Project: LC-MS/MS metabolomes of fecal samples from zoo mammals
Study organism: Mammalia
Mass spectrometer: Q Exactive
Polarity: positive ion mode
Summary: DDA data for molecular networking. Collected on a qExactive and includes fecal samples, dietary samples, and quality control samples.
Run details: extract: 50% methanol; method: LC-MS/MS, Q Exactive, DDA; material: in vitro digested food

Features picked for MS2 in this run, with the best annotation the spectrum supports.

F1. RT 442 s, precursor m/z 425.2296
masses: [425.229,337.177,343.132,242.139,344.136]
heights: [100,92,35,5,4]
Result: Unassigned.

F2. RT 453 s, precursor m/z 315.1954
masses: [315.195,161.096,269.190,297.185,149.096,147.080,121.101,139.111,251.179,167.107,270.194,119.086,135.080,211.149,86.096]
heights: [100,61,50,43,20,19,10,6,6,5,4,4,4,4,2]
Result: The ion is C20H27O3+. (p = 1.00).
Peaks: m/z 315.195 C20H27O3+ precursor | m/z 297.185 C20H25O2+ | m/z 269.190 C19H25O+ | m/z 251.179 C19H23+ | m/z 211.149 C16H19+ | m/z 167.107 C10H15O2+ | m/z 161.096 C11H13O+ | m/z 149.096 C10H13O+ | m/z 147.080 C10H11O+ | m/z 139.111 C9H15O+ | m/z 135.080 C9H11O+ | m/z 121.101 C9H13+ | m/z 119.086 C9H11+

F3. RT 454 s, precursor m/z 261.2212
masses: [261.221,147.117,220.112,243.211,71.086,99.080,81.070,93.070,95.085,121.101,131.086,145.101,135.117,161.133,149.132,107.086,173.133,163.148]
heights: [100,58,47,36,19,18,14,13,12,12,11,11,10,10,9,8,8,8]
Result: The ion is C18H29O+. Likely class: Fatty Acyls. (p = 1.00).
Peaks: m/z 261.221 C18H29O+ precursor | m/z 243.211 C18H27+ | m/z 173.133 C13H17+ | m/z 163.148 C12H19+ | m/z 161.133 C12H17+ | m/z 149.132 C11H17+ | m/z 147.117 C11H15+ | m/z 145.101 C11H13+ | m/z 135.117 C10H15+ | m/z 131.086 C10H11+ | m/z 121.101 C9H13+ | m/z 107.086 C8H11+ | m/z 99.080 C6H11O+ | m/z 95.085 C7H11+ | m/z 93.070 C7H9+ | m/z 81.070 C6H9+ | m/z 71.086 C5H11+

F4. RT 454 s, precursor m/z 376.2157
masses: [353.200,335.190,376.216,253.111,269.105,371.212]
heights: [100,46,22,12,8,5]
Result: Unassigned.

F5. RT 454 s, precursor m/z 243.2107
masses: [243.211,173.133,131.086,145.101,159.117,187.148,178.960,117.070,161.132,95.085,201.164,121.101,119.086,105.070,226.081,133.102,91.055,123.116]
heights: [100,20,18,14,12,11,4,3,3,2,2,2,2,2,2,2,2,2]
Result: The ion is C18H27+. (p = 1.00) May be an in-source fragment of F3.
Peaks: m/z 243.211 C18H27+ precursor | m/z 201.164 C15H21+ | m/z 187.148 C14H19+ | m/z 173.133 C13H17+ | m/z 161.132 C12H17+ | m/z 159.117 C12H15+ | m/z 145.101 C11H13+ | m/z 133.102 C10H13+ | m/z 131.086 C10H11+ | m/z 123.116 C9H15+ | m/z 121.101 C9H13+ | m/z 119.086 C9H11+ | m/z 117.070 C9H9+ | m/z 105.070 C8H9+ | m/z 95.085 C7H11+ | m/z 91.055 C7H7+

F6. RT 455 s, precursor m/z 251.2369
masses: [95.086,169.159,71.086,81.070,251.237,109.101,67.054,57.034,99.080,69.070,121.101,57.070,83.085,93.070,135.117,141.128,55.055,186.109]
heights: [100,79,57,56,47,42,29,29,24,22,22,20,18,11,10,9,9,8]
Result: The ion is C17H31O+. Likely class: Organooxygen compounds. (p = 1.00).
Peaks: m/z 251.237 C17H31O+ precursor | m/z 169.159 C11H21O+ | m/z 141.128 C9H17O+ | m/z 135.117 C10H15+ | m/z 121.101 C9H13+ | m/z 109.101 C8H13+ | m/z 99.080 C6H11O+ | m/z 95.086 C7H11+ | m/z 93.070 C7H9+ | m/z 83.085 C6H11+ | m/z 81.070 C6H9+ | m/z 71.086 C5H11+ | m/z 69.070 C5H9+ | m/z 67.054 C5H7+ | m/z 57.070 C4H9+ | m/z 57.034 C3H5O+ | m/z 55.055 C4H7+

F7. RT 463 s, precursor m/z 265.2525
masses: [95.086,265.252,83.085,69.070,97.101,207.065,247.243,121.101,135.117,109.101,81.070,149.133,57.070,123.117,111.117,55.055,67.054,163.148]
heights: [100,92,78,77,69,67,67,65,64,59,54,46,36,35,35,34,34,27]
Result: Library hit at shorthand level: FA 18:1 | C18H34O2 | [M+H-H2O]+. Double-bond position and branching are not determined. (fatty acid).
Peaks: m/z 265.252 C18H33O+ precursor | m/z 247.243 C18H31+ | m/z 163.148 C12H19+ | m/z 149.133 C11H17+ | m/z 135.117 C10H15+ | m/z 123.117 C9H15+ | m/z 121.101 C9H13+ | m/z 111.117 C8H15+ | m/z 109.101 C8H13+ | m/z 97.101 C7H13+ | m/z 95.086 C7H11+ | m/z 83.085 C6H11+ | m/z 81.070 C6H9+ | m/z 69.070 C5H9+ | m/z 67.054 C5H7+ | m/z 57.070 C4H9+ | m/z 55.055 C4H7+

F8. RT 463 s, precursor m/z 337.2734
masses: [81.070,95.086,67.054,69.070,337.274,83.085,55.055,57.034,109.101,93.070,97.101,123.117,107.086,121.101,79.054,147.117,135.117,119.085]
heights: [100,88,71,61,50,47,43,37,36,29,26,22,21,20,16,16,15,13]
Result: [M+H-H2O]+ of MG 18:2, C21H38O4. (p = 0.91).
Peaks: m/z 337.274 C21H37O3+ precursor | m/z 147.117 C11H15+ | m/z 135.117 C10H15+ | m/z 123.117 C9H15+ | m/z 121.101 C9H13+ | m/z 119.085 C9H11+ | m/z 109.101 C8H13+ | m/z 107.086 C8H11+ | m/z 97.101 C7H13+ | m/z 95.086 C7H11+ | m/z 93.070 C7H9+ | m/z 83.085 C6H11+ | m/z 81.070 C6H9+ | m/z 79.054 C6H7+ | m/z 69.070 C5H9+ | m/z 67.054 C5H7+ | m/z 57.034 C3H5O+ | m/z 55.055 C4H7+

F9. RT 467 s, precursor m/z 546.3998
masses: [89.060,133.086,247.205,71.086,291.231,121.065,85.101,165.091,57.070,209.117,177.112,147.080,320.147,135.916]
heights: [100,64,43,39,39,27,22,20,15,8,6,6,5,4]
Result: Ion C29H56NO8+, likely [M+NH4]+ of C29H52O8; structure open. Likely class: Phenol ethers. (p = 0.98).
Peaks: m/z 291.231 C19H31O2+ | m/z 247.205 C17H27O+ | m/z 209.117 C12H17O3+ | m/z 165.091 C10H13O2+ | m/z 147.080 C10H11O+ | m/z 121.065 C8H9O+ | m/z 85.101 C6H13+ | m/z 71.086 C5H11+ | m/z 57.070 C4H9+
Structure candidates for C29H52O8 [M+NH4]+, most likely first: CCCCCCCCCc1ccc(OCCOCCOCCOCCOCCOCCOCCO)cc1: 49% | CCCCCCC(C)(C)c1ccc(OCCOCCOCCOCCOCCOCCOCCO)cc1: 6% | CCC(C)CCC(CC)c1ccc(OCCOCCOCCOCCOCCOCCOCCO)cc1: 5% | CC(C)CCCCCCc1ccc(OCCOCCOCCOCCOCCOCCOCCO)cc1: 3% | other: 37%

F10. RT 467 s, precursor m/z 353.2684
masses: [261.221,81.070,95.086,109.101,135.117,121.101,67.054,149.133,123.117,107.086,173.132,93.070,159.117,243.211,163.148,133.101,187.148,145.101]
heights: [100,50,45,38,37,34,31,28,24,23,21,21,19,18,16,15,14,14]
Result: [M+H]+ of MG 18:3, C21H36O4. (p = 0.93).
Peaks: m/z 261.221 C18H29O+ | m/z 243.211 C18H27+ | m/z 187.148 C14H19+ | m/z 173.132 C13H17+ | m/z 163.148 C12H19+ | m/z 159.117 C12H15+ | m/z 149.133 C11H17+ | m/z 145.101 C11H13+ | m/z 135.117 C10H15+ | m/z 133.101 C10H13+ | m/z 123.117 C9H15+ | m/z 121.101 C9H13+ | m/z 109.101 C8H13+ | m/z 107.086 C8H11+ | m/z 95.086 C7H11+ | m/z 93.070 C7H9+ | m/z 81.070 C6H9+ | m/z 67.054 C5H7+

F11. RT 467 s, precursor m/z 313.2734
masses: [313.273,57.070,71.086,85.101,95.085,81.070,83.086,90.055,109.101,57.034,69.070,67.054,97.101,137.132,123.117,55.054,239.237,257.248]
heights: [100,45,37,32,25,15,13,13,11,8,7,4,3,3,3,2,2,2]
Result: The ion is C19H37O3+. Likely class: Glycerolipids. (p = 1.00).
Peaks: m/z 313.273 C19H37O3+ precursor | m/z 257.248 C16H33O2+ | m/z 239.237 C16H31O+ | m/z 137.132 C10H17+ | m/z 123.117 C9H15+ | m/z 109.101 C8H13+ | m/z 97.101 C7H13+ | m/z 95.085 C7H11+ | m/z 85.101 C6H13+ | m/z 83.086 C6H11+ | m/z 81.070 C6H9+ | m/z 71.086 C5H11+ | m/z 69.070 C5H9+ | m/z 67.054 C5H7+ | m/z 57.070 C4H9+ | m/z 57.034 C3H5O+ | m/z 55.054 C4H7+

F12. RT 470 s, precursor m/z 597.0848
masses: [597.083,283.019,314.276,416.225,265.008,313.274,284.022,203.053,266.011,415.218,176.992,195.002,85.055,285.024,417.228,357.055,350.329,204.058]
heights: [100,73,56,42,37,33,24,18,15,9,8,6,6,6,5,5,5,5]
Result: No confident match or formula.

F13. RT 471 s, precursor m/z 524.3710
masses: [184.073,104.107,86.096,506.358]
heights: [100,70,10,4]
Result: Lipid: LPC 18:0 (C26H54NO7P, [M+H]+). Branching and the place of the chain on the backbone are not determined.
Peaks: m/z 184.073 C5H15NO4P+ | m/z 104.107 C5H14NO+ | m/z 86.096 C5H12N+

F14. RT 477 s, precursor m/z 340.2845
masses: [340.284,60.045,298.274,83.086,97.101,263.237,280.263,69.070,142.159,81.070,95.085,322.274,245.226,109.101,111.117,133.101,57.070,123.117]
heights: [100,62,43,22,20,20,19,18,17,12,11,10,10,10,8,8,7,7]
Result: The ion is C20H38NO3+. (p = 1.00).
Peaks: m/z 340.284 C20H38NO3+ precursor | m/z 322.274 C20H36NO2+ | m/z 298.274 C18H36NO2+ | m/z 280.263 C18H34NO+ | m/z 263.237 C18H31O+ | m/z 245.226 C18H29+ | m/z 142.159 C9H20N+ | m/z 133.101 C10H13+ | m/z 123.117 C9H15+ | m/z 111.117 C8H15+ | m/z 109.101 C8H13+ | m/z 97.101 C7H13+ | m/z 95.085 C7H11+ | m/z 83.086 C6H11+ | m/z 81.070 C6H9+ | m/z 69.070 C5H9+ | m/z 60.045 C2H6NO+ | m/z 57.070 C4H9+

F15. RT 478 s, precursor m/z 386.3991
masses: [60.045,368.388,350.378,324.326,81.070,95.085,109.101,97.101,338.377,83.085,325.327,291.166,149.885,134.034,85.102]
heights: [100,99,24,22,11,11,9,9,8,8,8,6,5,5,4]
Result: Ion C24H52NO2+, likely [M+H]+ of C24H51NO2; structure open. (p = 0.99).
Peaks: m/z 368.388 C24H50NO+ | m/z 350.378 C24H48N+ | m/z 338.377 C23H48N+ | m/z 324.326 C21H42NO+ | m/z 109.101 C8H13+ | m/z 97.101 C7H13+ | m/z 95.085 C7H11+ | m/z 85.102 C6H13+ | m/z 83.085 C6H11+ | m/z 81.070 C6H9+ | m/z 60.045 C2H6NO+

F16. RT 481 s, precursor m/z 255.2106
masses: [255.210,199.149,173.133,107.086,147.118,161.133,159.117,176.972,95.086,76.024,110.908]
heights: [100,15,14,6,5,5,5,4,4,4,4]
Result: The ion is C19H27+. (p = 0.95).
Peaks: m/z 255.210 C19H27+ precursor | m/z 199.149 C15H19+ | m/z 173.133 C13H17+ | m/z 161.133 C12H17+ | m/z 159.117 C12H15+ | m/z 147.118 C11H15+ | m/z 107.086 C8H11+ | m/z 95.086 C7H11+

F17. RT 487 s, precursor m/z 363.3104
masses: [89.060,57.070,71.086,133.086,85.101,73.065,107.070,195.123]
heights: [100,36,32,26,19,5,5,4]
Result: Level 2: 3,6,9,12-Tetraoxatetracosan-1-ol | C20H42O5 | [M+H]+ | C(CCCCCCCC)CCCOCCOCCOCCOCCO Branching and double-bond position are not determined by this spectrum.
Peaks: m/z 195.123 C8H19O5+ | m/z 107.070 C4H11O3+ | m/z 85.101 C6H13+ | m/z 73.065 C4H9O+ | m/z 71.086 C5H11+ | m/z 57.070 C4H9+

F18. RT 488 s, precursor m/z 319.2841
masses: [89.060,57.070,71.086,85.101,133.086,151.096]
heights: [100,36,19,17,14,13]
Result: Putatively Triethylene Glycol Monododecyl Ether (C18H38O4, [M+H]+): CCCCCCCCCCCCOCCOCCOCCO Branching and double-bond position are not determined by this spectrum.
Peaks: m/z 151.096 C6H15O4+ | m/z 85.101 C6H13+ | m/z 71.086 C5H11+ | m/z 57.070 C4H9+

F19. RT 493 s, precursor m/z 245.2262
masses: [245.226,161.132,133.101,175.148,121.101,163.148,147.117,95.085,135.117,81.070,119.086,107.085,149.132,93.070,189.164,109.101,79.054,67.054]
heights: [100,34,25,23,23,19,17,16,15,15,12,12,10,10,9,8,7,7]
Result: The ion is C18H29+. (p = 1.00).
Peaks: m/z 245.226 C18H29+ precursor | m/z 189.164 C14H21+ | m/z 175.148 C13H19+ | m/z 163.148 C12H19+ | m/z 161.132 C12H17+ | m/z 149.132 C11H17+ | m/z 147.117 C11H15+ | m/z 135.117 C10H15+ | m/z 133.101 C10H13+ | m/z 121.101 C9H13+ | m/z 119.086 C9H11+ | m/z 109.101 C8H13+ | m/z 107.085 C8H11+ | m/z 95.085 C7H11+ | m/z 93.070 C7H9+ | m/z 81.070 C6H9+ | m/z 79.054 C6H7+ | m/z 67.054 C5H7+

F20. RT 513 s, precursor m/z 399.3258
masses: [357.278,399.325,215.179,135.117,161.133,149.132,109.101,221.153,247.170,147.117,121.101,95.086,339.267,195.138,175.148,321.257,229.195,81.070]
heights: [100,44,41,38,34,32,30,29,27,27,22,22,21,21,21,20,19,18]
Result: Ion C27H43O2+, likely [M+H-2H2O]+ of C27H46O4; structure open. Likely class: Steroids and steroid derivatives. (p = 0.77).
Peaks: m/z 399.325 C27H43O2+ precursor | m/z 357.278 C24H37O2+ | m/z 339.267 C24H35O+ | m/z 321.257 C24H33+ | m/z 247.170 C16H23O2+ | m/z 229.195 C17H25+ | m/z 221.153 C14H21O2+ | m/z 215.179 C16H23+ | m/z 195.138 C12H19O2+ | m/z 175.148 C13H19+ | m/z 161.133 C12H17+ | m/z 149.132 C11H17+ | m/z 147.117 C11H15+ | m/z 135.117 C10H15+ | m/z 121.101 C9H13+ | m/z 109.101 C8H13+ | m/z 95.086 C7H11+ | m/z 81.070 C6H9+
Structure candidates for C27H46O4 [M+H-2H2O]+, most likely first: CC(C)OC(=O)CCC(C)C1CCC2C3CCC4CC(O)CCC4(C)C3CC(O)C12C (in silico): 7% | CCCOC(=O)CCC(C)C1CCC2C3CCC4CC(O)CCC4(C)C3CC(O)C12C: 7% | CC(C)OC1CCC2(C)C(C1)CC(O)C1C2CCC2(C)C(C(C)CCC(=O)O)CCC12: 5% | CC(C)OC1CC2CC(O)CCC2(C)C2CCC3(C)C(C(C)CCC(=O)O)CCC3C12: 3% | other: 78%
